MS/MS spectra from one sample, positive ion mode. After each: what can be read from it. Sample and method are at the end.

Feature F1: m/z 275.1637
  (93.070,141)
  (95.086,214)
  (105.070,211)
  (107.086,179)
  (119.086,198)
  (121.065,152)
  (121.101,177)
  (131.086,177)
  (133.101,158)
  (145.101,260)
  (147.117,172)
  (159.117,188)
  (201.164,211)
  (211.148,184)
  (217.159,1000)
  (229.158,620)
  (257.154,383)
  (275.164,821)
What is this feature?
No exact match. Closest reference: Dihydroartemisinin, CC1CCC2C(C)C(O)OC3OC4(C)CCC1C32OO4 ([M+H-2H2O]+ 249.1485), shifted by +26.0157 (+C2H2). Ion formula C17H23O3+. Treat the relationship as a lead only. tR 507 s.
Peak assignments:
- 93.070 C7H9+
- 95.086 C7H11+
- 105.070 C8H9+
- 107.086 C8H11+
- 119.086 C9H11+
- 121.065 C8H9O+
- 121.101 C9H13+
- 131.086 C10H11+
- 133.101 C10H13+
- 145.101 C11H13+
- 147.117 C11H15+
- 159.117 C12H15+
- 201.164 C15H21+ (loss of C2H2O3)
- 211.148 C16H19+ (loss of CH2O2 + H2O)
- 229.158 C16H21O+ (loss of CH2O2)
- 257.154 C17H21O2+ (loss of H2O)
- 275.164 C17H23O3+ precursor

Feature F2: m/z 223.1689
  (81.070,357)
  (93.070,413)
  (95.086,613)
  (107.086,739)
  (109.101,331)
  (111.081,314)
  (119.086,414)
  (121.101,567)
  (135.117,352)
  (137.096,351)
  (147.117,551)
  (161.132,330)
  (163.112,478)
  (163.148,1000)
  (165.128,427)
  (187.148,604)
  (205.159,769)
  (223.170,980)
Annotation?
Ion formula C14H23O2+; adduct and structure open. Confidence 1.00. tR 508 s.
Peak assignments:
- 81.070 C6H9+
- 93.070 C7H9+
- 95.086 C7H11+
- 107.086 C8H11+
- 109.101 C8H13+
- 111.081 C7H11O+
- 119.086 C9H11+
- 121.101 C9H13+
- 135.117 C10H15+ (loss of C4H8O2)
- 137.096 C9H13O+ (loss of C5H10O)
- 147.117 C11H15+ (loss of C3H8O2)
- 161.132 C12H17+ (loss of C2H6O2)
- 163.112 C11H15O+ (loss of C3H8O)
- 163.148 C12H19+ (loss of C2H4O2)
- 165.128 C11H17O+ (loss of C3H6O)
- 187.148 C14H19+ (loss of 2 H2O)
- 205.159 C14H21O+ (loss of H2O)
- 223.170 C14H23O2+ precursor

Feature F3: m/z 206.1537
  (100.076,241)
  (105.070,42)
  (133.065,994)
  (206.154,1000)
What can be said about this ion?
Likely formula C13H19NO ([M+H]+, ion C13H20NO+). Confidence 0.99. tR 508 s.
Peak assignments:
- 100.076 C5H10NO+
- 105.070 C8H9+
- 133.065 C9H9O+ (loss of C4H11N)
- 206.154 C13H20NO+ precursor

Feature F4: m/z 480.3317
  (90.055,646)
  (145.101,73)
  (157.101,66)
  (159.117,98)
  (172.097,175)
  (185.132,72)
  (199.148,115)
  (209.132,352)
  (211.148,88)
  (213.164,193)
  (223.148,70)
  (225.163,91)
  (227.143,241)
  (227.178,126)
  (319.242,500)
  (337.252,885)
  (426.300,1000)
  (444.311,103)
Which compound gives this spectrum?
Ala-CA, C27H45NO6, [M+H]+, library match (level 2). SMILES C1(C(C)CCC(=O)NC(C)C(=O)O)CCC2C3C(O)CC4CC(O)CCC4(C)C3CC(O)C12C Stereochemistry is not determined. tR 508 s.
Peak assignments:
- 90.055 C3H8NO2+
- 145.101 C11H13+
- 157.101 C12H13+
- 159.117 C12H15+
- 172.097 C8H14NO3+
- 185.132 C14H17+
- 199.148 C15H19+
- 209.132 C16H17+
- 211.148 C16H19+
- 213.164 C16H21+
- 223.148 C17H19+
- 225.163 C17H21+
- 227.143 C16H19O+
- 319.242 C24H31+
- 337.252 C24H33O+
- 426.300 C27H40NO3+ (loss of 3 H2O)
- 444.311 C27H42NO4+ (loss of 2 H2O)

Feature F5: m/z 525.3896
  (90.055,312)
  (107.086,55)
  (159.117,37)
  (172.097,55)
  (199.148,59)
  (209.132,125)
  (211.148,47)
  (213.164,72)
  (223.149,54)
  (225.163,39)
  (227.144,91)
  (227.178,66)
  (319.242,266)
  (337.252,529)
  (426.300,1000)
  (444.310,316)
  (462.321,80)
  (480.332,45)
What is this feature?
Likely formula C29H49NO6 ([M+NH4]+, ion C29H53N2O6+). Confidence 0.96. tR 508 s.
Peak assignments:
- 90.055 C3H8NO2+
- 107.086 C8H11+
- 172.097 C8H14NO3+
- 199.148 C15H19+
- 209.132 C16H17+
- 211.148 C16H19+
- 213.164 C16H21+
- 227.144 C16H19O+
- 426.300 C27H40NO3+ (loss of C2H13NO3)
- 444.310 C27H42NO4+ (loss of C2H11NO2)
- 462.321 C27H44NO5+ (loss of C2H9NO)
- 480.332 C27H46NO6+ (loss of C2H7N)

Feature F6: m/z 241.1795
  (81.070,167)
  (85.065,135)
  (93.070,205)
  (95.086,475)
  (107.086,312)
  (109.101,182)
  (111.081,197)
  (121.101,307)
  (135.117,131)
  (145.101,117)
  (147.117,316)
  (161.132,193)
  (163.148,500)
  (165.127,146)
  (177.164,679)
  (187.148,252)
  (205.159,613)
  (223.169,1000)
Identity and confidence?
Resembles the [M+H]+ spectrum of FA 18:2;O (m/z 297.2424); the precursor differs by -C4H8. Likely C14H24O3, observed as [M+H]+. Likely change: C4H8 fewer (shorter chain). Treat the relationship as a lead only. tR 509 s.
Peak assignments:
- 81.070 C6H9+
- 93.070 C7H9+
- 95.086 C7H11+
- 107.086 C8H11+
- 109.101 C8H13+
- 111.081 C7H11O+
- 121.101 C9H13+
- 135.117 C10H15+
- 145.101 C11H13+ (loss of C3H12O3)
- 147.117 C11H15+ (loss of C3H10O3)
- 161.132 C12H17+ (loss of C2H8O3)
- 163.148 C12H19+ (loss of C2H6O3)
- 165.127 C11H17O+ (loss of C3H8O2)
- 177.164 C13H21+ (loss of CH2O2 + H2O)
- 187.148 C14H19+ (loss of 3 H2O)
- 205.159 C14H21O+ (loss of 2 H2O)
- 223.169 C14H23O2+ (loss of H2O)

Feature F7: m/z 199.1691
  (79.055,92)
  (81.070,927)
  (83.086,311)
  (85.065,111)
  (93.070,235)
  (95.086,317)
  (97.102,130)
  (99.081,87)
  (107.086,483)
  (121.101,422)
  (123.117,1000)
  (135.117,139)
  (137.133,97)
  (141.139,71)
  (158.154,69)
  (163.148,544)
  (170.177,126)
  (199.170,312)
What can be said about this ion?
Likely formula C12H22O2 ([M+H]+, ion C12H23O2+). Confidence 0.82. tR 510 s.
Peak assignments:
- 79.055 C6H7+
- 81.070 C6H9+
- 83.086 C6H11+
- 85.065 C5H9O+
- 93.070 C7H9+
- 95.086 C7H11+
- 97.102 C7H13+
- 99.081 C6H11O+
- 107.086 C8H11+ (loss of C4H12O2)
- 121.101 C9H13+ (loss of C3H10O2)
- 123.117 C9H15+ (loss of C3H8O2)
- 135.117 C10H15+ (loss of C2H8O2)
- 137.133 C10H17+ (loss of C2H6O2)
- 163.148 C12H19+ (loss of 2 H2O)
- 199.170 C12H23O2+ precursor

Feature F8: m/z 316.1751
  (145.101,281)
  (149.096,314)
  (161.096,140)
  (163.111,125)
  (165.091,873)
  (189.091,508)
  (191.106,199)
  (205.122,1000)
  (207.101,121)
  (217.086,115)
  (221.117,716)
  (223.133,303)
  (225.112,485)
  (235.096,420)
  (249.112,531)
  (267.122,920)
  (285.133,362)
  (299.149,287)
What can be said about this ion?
Likely formula C15H22O6 ([M+NH4]+, ion C15H26NO6+). Confidence 0.99. tR 510 s.
Peak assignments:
- 145.101 C11H13+
- 149.096 C10H13O+
- 161.096 C11H13O+
- 163.111 C11H15O+
- 165.091 C10H13O2+
- 189.091 C12H13O2+
- 191.106 C12H15O2+
- 205.122 C13H17O2+
- 207.101 C12H15O3+
- 217.086 C13H13O3+ (loss of C2H13NO3)
- 221.117 C13H17O3+ (loss of C2H9NO3)
- 223.133 C13H19O3+ (loss of C2H7NO3)
- 225.112 C12H17O4+ (loss of C3H9NO2)
- 235.096 C13H15O4+ (loss of C2H11NO2)
- 249.112 C14H17O4+ (loss of CH9NO2)
- 267.122 C14H19O5+ (loss of CH7NO)
- 285.133 C14H21O6+ (loss of CH5N)
- 299.149 C15H23O6+ (loss of NH3)

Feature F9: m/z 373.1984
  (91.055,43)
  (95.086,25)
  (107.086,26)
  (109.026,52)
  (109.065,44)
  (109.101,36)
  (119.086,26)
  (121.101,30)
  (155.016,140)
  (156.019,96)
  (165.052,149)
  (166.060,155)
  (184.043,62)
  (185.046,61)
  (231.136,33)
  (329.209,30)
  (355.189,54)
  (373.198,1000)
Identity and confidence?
Likely formula C20H30O5 ([M+Na]+, ion C20H30NaO5+). Confidence 0.97. tR 511 s.
Peak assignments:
- 91.055 C7H7+
- 95.086 C7H11+
- 107.086 C8H11+
- 109.026 C4H6NaO2+
- 109.065 C7H9O+
- 109.101 C8H13+
- 119.086 C9H11+
- 121.101 C9H13+
- 165.052 C7H10NaO3+
- 231.136 C13H20NaO2+
- 329.209 C19H30NaO3+ (loss of CO2)
- 355.189 C20H28NaO4+ (loss of H2O)
- 373.198 C20H30NaO5+ precursor
Structure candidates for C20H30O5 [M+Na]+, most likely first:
- CCC=CCC=CCC(O)C=CC(C=O)C(CCCC(=O)O)C(C)=O (in silico) (0.08)
- CC(=CCC(O)C(C)=CCCC(C)CC(=O)O)C1=CC(=O)C(C)(C)O1 (0.04)
- none of these (0.88)

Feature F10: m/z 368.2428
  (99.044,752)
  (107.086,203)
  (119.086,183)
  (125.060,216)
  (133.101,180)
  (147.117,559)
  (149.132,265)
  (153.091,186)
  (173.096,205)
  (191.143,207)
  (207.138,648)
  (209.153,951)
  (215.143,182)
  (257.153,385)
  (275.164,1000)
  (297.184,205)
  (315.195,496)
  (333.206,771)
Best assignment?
Likely formula C20H30O5 ([M+NH4]+, ion C20H34NO5+). Confidence 0.99. tR 512 s.
Peak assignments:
- 99.044 C5H7O2+
- 107.086 C8H11+
- 119.086 C9H11+
- 125.060 C7H9O2+
- 133.101 C10H13+
- 147.117 C11H15+
- 149.132 C11H17+
- 153.091 C9H13O2+
- 173.096 C12H13O+
- 191.143 C13H19O+
- 207.138 C13H19O2+
- 209.153 C13H21O2+
- 257.153 C17H21O2+
- 275.164 C17H23O3+ (loss of C3H11NO2)
- 297.184 C20H25O2+ (loss of H9NO3)
- 315.195 C20H27O3+ (loss of 2 H2O + NH3)
- 333.206 C20H29O4+ (loss of H2O + NH3)

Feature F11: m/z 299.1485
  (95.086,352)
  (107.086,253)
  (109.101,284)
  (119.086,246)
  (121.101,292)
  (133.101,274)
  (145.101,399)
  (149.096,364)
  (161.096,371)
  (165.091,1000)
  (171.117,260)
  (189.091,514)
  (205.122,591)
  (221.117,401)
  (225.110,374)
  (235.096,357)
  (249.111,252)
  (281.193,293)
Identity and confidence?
Likely formula C15H22O6 ([M+H]+, ion C15H23O6+). Confidence 0.92. tR 513 s.
Peak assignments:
- 95.086 C7H11+
- 107.086 C8H11+
- 109.101 C8H13+
- 119.086 C9H11+
- 121.101 C9H13+
- 133.101 C10H13+
- 145.101 C11H13+
- 149.096 C10H13O+
- 161.096 C11H13O+
- 165.091 C10H13O2+
- 171.117 C13H15+
- 189.091 C12H13O2+
- 205.122 C13H17O2+ (loss of C2H6O4)
- 221.117 C13H17O3+ (loss of C2H6O3)
- 235.096 C13H15O4+ (loss of C2H8O2)
- 249.111 C14H17O4+ (loss of CH6O2)

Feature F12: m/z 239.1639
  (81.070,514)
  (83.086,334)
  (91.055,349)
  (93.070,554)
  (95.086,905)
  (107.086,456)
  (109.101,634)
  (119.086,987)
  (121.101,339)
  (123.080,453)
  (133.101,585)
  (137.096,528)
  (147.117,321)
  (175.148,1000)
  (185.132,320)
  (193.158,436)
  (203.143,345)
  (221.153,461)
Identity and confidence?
Ion formula C14H23O3+; adduct and structure open. Confidence 1.00. tR 517 s.
Peak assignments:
- 81.070 C6H9+
- 83.086 C6H11+
- 91.055 C7H7+
- 93.070 C7H9+
- 95.086 C7H11+
- 107.086 C8H11+
- 109.101 C8H13+
- 119.086 C9H11+
- 121.101 C9H13+
- 123.080 C8H11O+
- 133.101 C10H13+
- 137.096 C9H13O+
- 147.117 C11H15+ (loss of C3H8O3)
- 175.148 C13H19+ (loss of CH2O2 + H2O)
- 185.132 C14H17+ (loss of 3 H2O)
- 193.158 C13H21O+ (loss of CH2O2)
- 203.143 C14H19O+ (loss of 2 H2O)
- 221.153 C14H21O2+ (loss of H2O)

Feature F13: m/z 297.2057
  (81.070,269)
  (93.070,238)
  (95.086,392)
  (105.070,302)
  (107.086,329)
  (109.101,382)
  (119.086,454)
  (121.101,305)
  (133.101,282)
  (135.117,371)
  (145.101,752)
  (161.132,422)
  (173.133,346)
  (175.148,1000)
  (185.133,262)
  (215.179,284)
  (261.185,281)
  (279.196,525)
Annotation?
Ion formula C17H29O4+; adduct and structure open. Confidence 0.97. tR 520 s.
Peak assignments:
- 81.070 C6H9+
- 93.070 C7H9+
- 95.086 C7H11+
- 105.070 C8H9+
- 107.086 C8H11+
- 109.101 C8H13+
- 119.086 C9H11+
- 121.101 C9H13+
- 133.101 C10H13+
- 135.117 C10H15+
- 145.101 C11H13+
- 161.132 C12H17+
- 175.148 C13H19+
- 185.133 C14H17+
- 215.179 C16H23+ (loss of CH6O4)
- 261.185 C17H25O2+ (loss of 2 H2O)
- 279.196 C17H27O3+ (loss of H2O)

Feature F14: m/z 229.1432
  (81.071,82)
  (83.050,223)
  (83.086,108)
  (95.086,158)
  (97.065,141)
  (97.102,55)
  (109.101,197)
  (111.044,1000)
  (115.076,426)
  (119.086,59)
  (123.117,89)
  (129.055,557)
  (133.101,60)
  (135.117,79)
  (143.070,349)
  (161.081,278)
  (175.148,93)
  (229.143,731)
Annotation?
Ion formula C12H21O4+; adduct and structure open. Confidence 0.99. tR 520 s.
Peak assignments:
- 81.071 C6H9+
- 83.050 C5H7O+
- 83.086 C6H11+
- 95.086 C7H11+
- 97.065 C6H9O+
- 97.102 C7H13+
- 109.101 C8H13+
- 111.044 C6H7O2+
- 115.076 C6H11O2+
- 119.086 C9H11+
- 123.117 C9H15+
- 129.055 C6H9O3+
- 133.101 C10H13+ (loss of C2H8O4)
- 135.117 C10H15+ (loss of C2H6O4)
- 143.070 C7H11O3+ (loss of C5H10O)
- 161.081 C7H13O4+ (loss of C5H8)
- 229.143 C12H21O4+ precursor

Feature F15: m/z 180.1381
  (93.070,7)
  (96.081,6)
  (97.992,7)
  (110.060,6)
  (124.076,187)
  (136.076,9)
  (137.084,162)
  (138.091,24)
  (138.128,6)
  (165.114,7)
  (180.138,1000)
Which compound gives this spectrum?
Ion formula C11H18NO+; adduct and structure open. Confidence 1.00. tR 521 s.
Peak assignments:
- 124.076 C7H10NO+ (loss of C4H8)
- 136.076 C8H10NO+ (loss of C3H8)
- 137.084 C8H11NO+•
- 138.091 C8H12NO+ (loss of C3H6)
- 180.138 C11H18NO+ precursor

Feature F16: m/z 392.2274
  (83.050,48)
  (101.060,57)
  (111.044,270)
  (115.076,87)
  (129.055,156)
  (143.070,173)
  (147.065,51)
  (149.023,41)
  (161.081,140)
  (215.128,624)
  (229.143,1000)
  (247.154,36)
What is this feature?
Likely formula C18H30O8 ([M+NH4]+, ion C18H34NO8+). Likely class: Carboxylic acids and derivatives. Confidence 1.00. tR 521 s.
Peak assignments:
- 83.050 C5H7O+
- 101.060 C5H9O2+
- 111.044 C6H7O2+
- 115.076 C6H11O2+
- 129.055 C6H9O3+
- 143.070 C7H11O3+
- 147.065 C6H11O4+
- 149.023 C8H5O3+
- 161.081 C7H13O4+
- 215.128 C11H19O4+
- 229.143 C12H21O4+
Structure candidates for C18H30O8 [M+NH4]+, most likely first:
- CC(C)(COC(=O)CCCCCC(=O)O)COC(=O)CCCCC(=O)O (in silico) (0.15)
- none of these (0.85)

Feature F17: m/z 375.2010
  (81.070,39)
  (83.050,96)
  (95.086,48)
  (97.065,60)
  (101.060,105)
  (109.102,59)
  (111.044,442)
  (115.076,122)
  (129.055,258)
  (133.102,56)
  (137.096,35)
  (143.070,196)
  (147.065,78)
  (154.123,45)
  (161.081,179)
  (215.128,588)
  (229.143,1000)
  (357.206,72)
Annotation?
Ion formula C18H31O8+; adduct and structure open. Confidence 1.00. tR 522 s.
Peak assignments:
- 83.050 C5H7O+
- 95.086 C7H11+
- 97.065 C6H9O+
- 101.060 C5H9O2+
- 109.102 C8H13+
- 111.044 C6H7O2+
- 115.076 C6H11O2+
- 129.055 C6H9O3+
- 133.102 C10H13+
- 143.070 C7H11O3+
- 147.065 C6H11O4+
- 161.081 C7H13O4+
- 215.128 C11H19O4+
- 229.143 C12H21O4+

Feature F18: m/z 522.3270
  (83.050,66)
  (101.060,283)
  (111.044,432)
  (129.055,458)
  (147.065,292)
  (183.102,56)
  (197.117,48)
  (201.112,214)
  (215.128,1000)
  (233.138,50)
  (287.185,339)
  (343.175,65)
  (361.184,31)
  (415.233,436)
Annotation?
Likely formula C25H44O10 ([M+NH4]+, ion C25H48NO10+). Confidence 0.96. tR 524 s.
Peak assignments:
- 83.050 C5H7O+
- 101.060 C5H9O2+
- 111.044 C6H7O2+
- 129.055 C6H9O3+
- 147.065 C6H11O4+
- 183.102 C10H15O3+
- 197.117 C11H17O3+
- 201.112 C10H17O4+
- 215.128 C11H19O4+
- 233.138 C11H21O5+
- 287.185 C15H27O5+

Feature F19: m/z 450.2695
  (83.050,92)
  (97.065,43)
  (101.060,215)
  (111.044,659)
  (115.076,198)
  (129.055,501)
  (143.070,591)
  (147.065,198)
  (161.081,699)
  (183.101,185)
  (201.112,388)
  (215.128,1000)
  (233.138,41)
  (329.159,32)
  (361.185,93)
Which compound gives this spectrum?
Likely formula C21H36O9 ([M+NH4]+, ion C21H40NO9+). Confidence 0.98. tR 525 s.
Peak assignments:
- 83.050 C5H7O+
- 97.065 C6H9O+
- 101.060 C5H9O2+
- 111.044 C6H7O2+
- 115.076 C6H11O2+
- 129.055 C6H9O3+
- 143.070 C7H11O3+
- 147.065 C6H11O4+
- 161.081 C7H13O4+
- 183.101 C10H15O3+
- 201.112 C10H17O4+
- 215.128 C11H19O4+
- 233.138 C11H21O5+
- 361.185 C17H29O8+ (loss of C4H11NO)

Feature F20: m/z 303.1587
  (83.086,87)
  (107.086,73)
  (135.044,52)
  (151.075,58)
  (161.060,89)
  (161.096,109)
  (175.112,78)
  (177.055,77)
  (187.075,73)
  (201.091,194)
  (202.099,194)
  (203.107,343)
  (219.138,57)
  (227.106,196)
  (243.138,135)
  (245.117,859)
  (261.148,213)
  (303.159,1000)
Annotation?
Ion formula C18H23O4+; adduct and structure open. Confidence 1.00. tR 526 s.
Peak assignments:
- 83.086 C6H11+
- 107.086 C8H11+
- 135.044 C8H7O2+
- 151.075 C9H11O2+
- 161.060 C10H9O2+
- 161.096 C11H13O+
- 175.112 C12H15O+
- 177.055 C10H9O3+
- 187.075 C12H11O2+
- 201.091 C13H13O2+
- 202.099 C13H14O2+•
- 203.107 C13H15O2+
- 219.138 C14H19O2+ (loss of C4H4O2)
- 227.106 C15H15O2+ (loss of C3H8O2)
- 243.138 C16H19O2+ (loss of C2H4O2)
- 245.117 C15H17O3+ (loss of C3H6O)
- 261.148 C16H21O3+ (loss of C2H2O)
- 303.159 C18H23O4+ precursor

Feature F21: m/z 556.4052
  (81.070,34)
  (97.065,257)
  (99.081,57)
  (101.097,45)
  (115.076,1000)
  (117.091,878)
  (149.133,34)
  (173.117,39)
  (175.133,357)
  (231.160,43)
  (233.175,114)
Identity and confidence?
Likely formula C27H54O10 ([M+NH4]+, ion C27H58NO10+). Confidence 0.97. tR 528 s.
Peak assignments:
- 97.065 C6H9O+
- 99.081 C6H11O+
- 101.097 C6H13O+
- 115.076 C6H11O2+
- 117.091 C6H13O2+
- 175.133 C9H19O3+
- 231.160 C12H23O4+
- 233.175 C12H25O4+

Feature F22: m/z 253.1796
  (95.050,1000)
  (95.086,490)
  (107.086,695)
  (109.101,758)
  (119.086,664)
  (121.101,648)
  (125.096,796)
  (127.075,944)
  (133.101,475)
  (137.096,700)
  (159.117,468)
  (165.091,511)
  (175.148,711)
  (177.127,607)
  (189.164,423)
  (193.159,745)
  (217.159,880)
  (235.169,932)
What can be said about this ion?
Likely formula C15H24O3 ([M+H]+, ion C15H25O3+). Confidence 0.97. tR 529 s.
Peak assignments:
- 95.050 C6H7O+
- 95.086 C7H11+
- 107.086 C8H11+
- 109.101 C8H13+
- 119.086 C9H11+
- 121.101 C9H13+
- 125.096 C8H13O+
- 127.075 C7H11O2+
- 133.101 C10H13+
- 137.096 C9H13O+
- 159.117 C12H15+ (loss of C3H10O3)
- 165.091 C10H13O2+ (loss of C5H12O)
- 175.148 C13H19+ (loss of C2H6O3)
- 177.127 C12H17O+ (loss of C3H8O2)
- 189.164 C14H21+ (loss of CH2O2 + H2O)
- 193.159 C13H21O+ (loss of C2H4O2)
- 217.159 C15H21O+ (loss of 2 H2O)
- 235.169 C15H23O2+ (loss of H2O)

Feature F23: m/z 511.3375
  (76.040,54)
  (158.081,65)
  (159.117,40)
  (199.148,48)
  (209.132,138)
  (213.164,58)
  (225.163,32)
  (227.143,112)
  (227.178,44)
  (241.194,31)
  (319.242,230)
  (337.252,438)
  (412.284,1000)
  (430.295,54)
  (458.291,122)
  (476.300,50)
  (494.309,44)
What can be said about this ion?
Likely formula C27H43NO7 ([M+NH4]+, ion C27H47N2O7+). Confidence 0.98. tR 530 s.
Peak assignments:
- 76.040 C2H6NO2+
- 158.081 C7H12NO3+
- 159.117 C12H15+
- 199.148 C15H19+
- 209.132 C16H17+
- 213.164 C16H21+
- 227.143 C16H19O+
- 319.242 C24H31+
- 337.252 C24H33O+
- 412.284 C26H38NO3+ (loss of CH9NO4)
- 430.295 C26H40NO4+ (loss of CH7NO3)
- 458.291 C27H40NO5+ (loss of 2 H2O + NH3)
- 476.300 C27H42NO6+ (loss of H2O + NH3)

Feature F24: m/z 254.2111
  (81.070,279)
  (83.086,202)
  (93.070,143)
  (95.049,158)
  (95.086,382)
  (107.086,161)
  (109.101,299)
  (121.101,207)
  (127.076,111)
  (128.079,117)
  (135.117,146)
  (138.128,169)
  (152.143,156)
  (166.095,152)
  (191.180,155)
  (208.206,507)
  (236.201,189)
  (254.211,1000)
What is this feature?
Ion formula C15H28NO2+; adduct and structure open. Confidence 0.99. tR 530 s.
Peak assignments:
- 81.070 C6H9+
- 83.086 C6H11+
- 93.070 C7H9+
- 95.049 C6H7O+
- 95.086 C7H11+
- 107.086 C8H11+
- 109.101 C8H13+
- 121.101 C9H13+
- 127.076 C7H11O2+
- 135.117 C10H15+
- 138.128 C9H16N+
- 152.143 C10H18N+
- 191.180 C14H23+ (loss of CH5NO2)
- 208.206 C14H26N+ (loss of CH2O2)
- 236.201 C15H26NO+ (loss of H2O)
- 254.211 C15H28NO2+ precursor

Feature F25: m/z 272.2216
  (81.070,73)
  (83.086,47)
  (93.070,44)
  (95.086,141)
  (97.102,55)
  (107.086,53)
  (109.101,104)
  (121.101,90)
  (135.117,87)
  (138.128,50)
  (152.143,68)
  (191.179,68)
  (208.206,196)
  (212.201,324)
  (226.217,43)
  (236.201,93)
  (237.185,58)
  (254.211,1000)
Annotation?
Likely formula C15H29NO3 ([M+H]+, ion C15H30NO3+). Confidence 0.97. tR 530 s.
Peak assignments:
- 81.070 C6H9+
- 83.086 C6H11+
- 93.070 C7H9+
- 95.086 C7H11+
- 97.102 C7H13+
- 107.086 C8H11+
- 109.101 C8H13+
- 121.101 C9H13+
- 135.117 C10H15+
- 138.128 C9H16N+
- 152.143 C10H18N+
- 191.179 C14H23+ (loss of CH7NO3)
- 208.206 C14H26N+ (loss of CH2O2 + H2O)
- 212.201 C13H26NO+ (loss of C2H4O2)
- 226.217 C14H28NO+ (loss of CH2O2)
- 236.201 C15H26NO+ (loss of 2 H2O)
- 237.185 C15H25O2+ (loss of H2O + NH3)
- 254.211 C15H28NO2+ (loss of H2O)
Structure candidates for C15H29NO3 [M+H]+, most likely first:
- 15-amino-15-oxopentadecanoic acid, NC(=O)CCCCCCCCCCCCCC(=O)O (in silico) (0.16)
- none of these (0.84)

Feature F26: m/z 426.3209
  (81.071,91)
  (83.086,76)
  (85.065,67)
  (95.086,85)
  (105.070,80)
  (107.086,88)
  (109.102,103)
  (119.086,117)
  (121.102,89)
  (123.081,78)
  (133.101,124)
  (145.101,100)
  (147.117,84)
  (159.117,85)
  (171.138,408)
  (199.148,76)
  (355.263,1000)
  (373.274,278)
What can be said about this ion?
Tentative: cholic acid (C24H40O5, [M+NH4]+), CC(CCC(=O)O)C1CCC2C3C(O)CC4CC(O)CCC4(C)C3CC(O)C12C, or a close isomer. Compound class: Lipids and lipid-like molecules > Steroids and steroid derivatives. tR 531 s.
Peak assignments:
- 81.071 C6H9+
- 83.086 C6H11+
- 85.065 C5H9O+
- 95.086 C7H11+
- 105.070 C8H9+
- 107.086 C8H11+
- 109.102 C8H13+
- 119.086 C9H11+
- 121.102 C9H13+
- 133.101 C10H13+
- 145.101 C11H13+
- 147.117 C11H15+
- 159.117 C12H15+
- 199.148 C15H19+
- 355.263 C24H35O2+ (loss of H9NO3)
- 373.274 C24H37O3+ (loss of 2 H2O + NH3)

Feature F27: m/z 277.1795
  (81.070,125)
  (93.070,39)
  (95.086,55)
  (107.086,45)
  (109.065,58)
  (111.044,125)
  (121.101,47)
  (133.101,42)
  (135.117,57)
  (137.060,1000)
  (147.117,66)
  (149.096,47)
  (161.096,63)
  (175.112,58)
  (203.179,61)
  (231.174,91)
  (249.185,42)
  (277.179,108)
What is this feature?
Ion formula C17H25O3+; adduct and structure open. Confidence 1.00. tR 533 s.
Peak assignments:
- 81.070 C6H9+
- 95.086 C7H11+
- 107.086 C8H11+
- 109.065 C7H9O+
- 111.044 C6H7O2+
- 121.101 C9H13+
- 133.101 C10H13+
- 135.117 C10H15+
- 137.060 C8H9O2+
- 147.117 C11H15+
- 149.096 C10H13O+
- 161.096 C11H13O+
- 175.112 C12H15O+
- 203.179 C15H23+ (loss of C2H2O3)
- 231.174 C16H23O+ (loss of CH2O2)
- 249.185 C16H25O2+ (loss of CO)
- 277.179 C17H25O3+ precursor

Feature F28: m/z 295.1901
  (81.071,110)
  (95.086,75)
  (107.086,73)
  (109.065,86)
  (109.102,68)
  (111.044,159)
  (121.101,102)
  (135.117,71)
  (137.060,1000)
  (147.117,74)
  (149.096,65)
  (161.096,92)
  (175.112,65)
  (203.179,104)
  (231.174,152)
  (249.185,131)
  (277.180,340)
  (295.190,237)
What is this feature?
Likely formula C17H26O4 ([M+H]+, ion C17H27O4+). Confidence 0.84. tR 533 s.
Peak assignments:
- 81.071 C6H9+
- 95.086 C7H11+
- 107.086 C8H11+
- 109.065 C7H9O+
- 109.102 C8H13+
- 111.044 C6H7O2+
- 121.101 C9H13+
- 135.117 C10H15+
- 137.060 C8H9O2+
- 147.117 C11H15+
- 149.096 C10H13O+
- 161.096 C11H13O+
- 175.112 C12H15O+
- 203.179 C15H23+ (loss of C2H4O4)
- 231.174 C16H23O+ (loss of CH2O2 + H2O)
- 249.185 C16H25O2+ (loss of CH2O2)
- 277.180 C17H25O3+ (loss of H2O)
- 295.190 C17H27O4+ precursor

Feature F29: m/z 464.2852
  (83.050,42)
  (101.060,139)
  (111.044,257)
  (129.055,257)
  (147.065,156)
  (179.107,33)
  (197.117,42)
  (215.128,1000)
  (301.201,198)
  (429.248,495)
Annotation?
Likely formula C22H38O9 ([M+NH4]+, ion C22H42NO9+). Likely class: Carboxylic acids and derivatives. Confidence 0.99. tR 534 s.
Peak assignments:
- 83.050 C5H7O+
- 101.060 C5H9O2+
- 111.044 C6H7O2+
- 129.055 C6H9O3+
- 147.065 C6H11O4+
- 197.117 C11H17O3+
- 215.128 C11H19O4+
- 301.201 C16H29O5+
- 429.248 C22H37O8+ (loss of H2O + NH3)

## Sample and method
Source given for the study: environmental samples
MS platform: Q Exactive
Study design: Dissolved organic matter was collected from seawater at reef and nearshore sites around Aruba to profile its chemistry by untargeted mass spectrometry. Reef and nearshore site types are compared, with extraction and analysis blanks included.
Method: C18 reverse phase, Q Exactive
Material: seawater dissolved organic matter
Depth (m): 10
Setting: nearshore
Extract: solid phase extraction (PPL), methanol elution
Project: DOM samples from Aruba 2019
Keywords: dissolved organic matter
Repository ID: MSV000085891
